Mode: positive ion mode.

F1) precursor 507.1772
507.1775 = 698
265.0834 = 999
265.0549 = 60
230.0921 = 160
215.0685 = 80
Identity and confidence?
Ion formula C30H28NaO6+; adduct and structure open. This ion alone may not settle the call. Estimated probability 0.93. tR 13.4 min.
Annotated peaks: 215.0685: C11H12NaO3+; 230.0921: C12H15NaO3+•; 265.0834: C15H14NaO3+; 507.1775: C30H28NaO6+ (precursor)

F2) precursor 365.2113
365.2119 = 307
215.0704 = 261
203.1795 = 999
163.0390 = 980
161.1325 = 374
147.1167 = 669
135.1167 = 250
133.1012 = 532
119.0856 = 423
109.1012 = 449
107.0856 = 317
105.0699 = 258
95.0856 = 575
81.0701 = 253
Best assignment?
Level 2: 7-[(6-hydroxy-5,5,8a-trimethyl-2-methylidene-3,4,4a,6,7,8-hexahydro-1H-naphthalen-1-yl)methoxy]chromen-2-one | C24H30O4 | [M+H-H2O]+ | C=C1CCC2C(C)(C)C(O)CCC2(C)C1COc1ccc2ccc(=O)oc2c1. tR 13.5 min.
Annotated peaks: 81.0701: C6H9+; 95.0856: C7H11+; 105.0699: C8H9+; 107.0856: C8H11+; 109.1012: C8H13+; 119.0856: C9H11+; 133.1012: C10H13+; 135.1167: C10H15+; 147.1167: C11H15+; 161.1325: C12H17+; 163.0390: C9H7O3+; 203.1795: C15H23+; 215.0704: C13H11O3+; 365.2119: C24H29O3+ (precursor)

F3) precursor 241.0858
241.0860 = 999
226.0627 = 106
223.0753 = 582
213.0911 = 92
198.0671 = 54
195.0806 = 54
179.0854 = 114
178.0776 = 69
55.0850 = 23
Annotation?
Ion formula C15H13O3+; adduct and structure open. Estimated probability 1.00. tR 13.7 min.
Annotated peaks: 178.0776: C14H10+•; 179.0854: C14H11+; 195.0806: C14H11O+; 213.0911: C14H13O2+; 223.0753: C15H11O2+; 226.0627: C14H10O3+•; 241.0860: C15H13O3+ (precursor)

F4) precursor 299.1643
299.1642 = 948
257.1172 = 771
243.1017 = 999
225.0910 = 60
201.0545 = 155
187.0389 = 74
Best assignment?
Ion C19H23O3+, likely [M+H]+ of C19H22O3; structure open. Estimated probability 0.99. tR 13.5 min.
Candidates for C19H22O3 [M+H]+, with the chance of each: 0.15 C=CC(C)(C)c1cc2cc(CC=C(C)C)c(O)cc2oc1=O; 0.85 other
Annotated peaks: 187.0389: C11H7O3+; 201.0545: C12H9O3+; 225.0910: C15H13O2+; 243.1017: C15H15O3+; 257.1172: C16H17O3+; 299.1642: C19H23O3+ (precursor)

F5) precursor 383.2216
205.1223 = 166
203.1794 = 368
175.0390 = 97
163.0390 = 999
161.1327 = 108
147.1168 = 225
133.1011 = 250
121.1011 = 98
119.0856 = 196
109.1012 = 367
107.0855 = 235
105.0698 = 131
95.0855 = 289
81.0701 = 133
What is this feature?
C24H30O4, seen as [M+H]+. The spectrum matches 7-[(6-hydroxy-5,5,8a-trimethyl-2-methylidene-3,4,4a,6,7,8-hexahydro-1H-naphthalen-1-yl)methoxy]chromen-2-one, C=C1CCC2C(C)(C)C(O)CCC2(C)C1COc1ccc2ccc(=O)oc2c1 (MSI level 2). tR 13.3 min.
Annotated peaks: 81.0701: C6H9+; 95.0855: C7H11+; 105.0698: C8H9+; 107.0855: C8H11+; 109.1012: C8H13+; 119.0856: C9H11+; 121.1011: C9H13+; 133.1011: C10H13+; 147.1168: C11H15+; 161.1327: C12H17+; 163.0390: C9H7O3+; 175.0390: C10H7O3+; 203.1794: C15H23+; 205.1223: C13H17O2+

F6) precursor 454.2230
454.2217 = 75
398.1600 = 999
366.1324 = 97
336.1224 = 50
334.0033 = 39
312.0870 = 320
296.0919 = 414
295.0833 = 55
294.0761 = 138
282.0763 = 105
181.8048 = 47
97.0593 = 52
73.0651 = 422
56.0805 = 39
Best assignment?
Best ion formula, uncertain: C26H32NO6+. Estimated probability 0.68. tR 14.9 min.
Annotated peaks: 73.0651: C4H9O+; 282.0763: C16H12NO4+; 294.0761: C17H12NO4+; 296.0919: C17H14NO4+; 312.0870: C17H14NO5+; 336.1224: C20H18NO4+; 366.1324: C21H20NO5+; 398.1600: C22H24NO6+; 454.2217: C26H32NO6+ (precursor)

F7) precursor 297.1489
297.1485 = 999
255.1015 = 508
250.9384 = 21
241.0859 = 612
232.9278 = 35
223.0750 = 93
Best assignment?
Ion formula C19H21O3+; adduct and structure open. Estimated probability 1.00. tR 14.0 min.
Annotated peaks: 223.0750: C15H11O2+; 241.0859: C15H13O3+; 255.1015: C16H15O3+; 297.1485: C19H21O3+ (precursor)

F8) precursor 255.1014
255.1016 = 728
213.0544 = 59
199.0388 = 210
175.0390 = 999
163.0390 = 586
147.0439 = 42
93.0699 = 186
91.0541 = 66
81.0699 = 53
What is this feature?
Ion formula C16H15O3+; adduct and structure open. Estimated probability 0.99. tR 13.3 min.
Annotated peaks: 81.0699: C6H9+; 91.0541: C7H7+; 93.0699: C7H9+; 147.0439: C9H7O2+; 163.0390: C9H7O3+; 175.0390: C10H7O3+; 199.0388: C12H7O3+; 213.0544: C13H9O3+; 255.1016: C16H15O3+ (precursor)

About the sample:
MS platform: Q Exactive
Preparation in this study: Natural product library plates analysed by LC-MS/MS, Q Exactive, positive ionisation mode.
Run details: material: natural product library plate; method: Q Exactive, positive mode
Title: NIH NPAC ACONN Natural Products - Q-Exactive - Positive
Tags: Natural Products
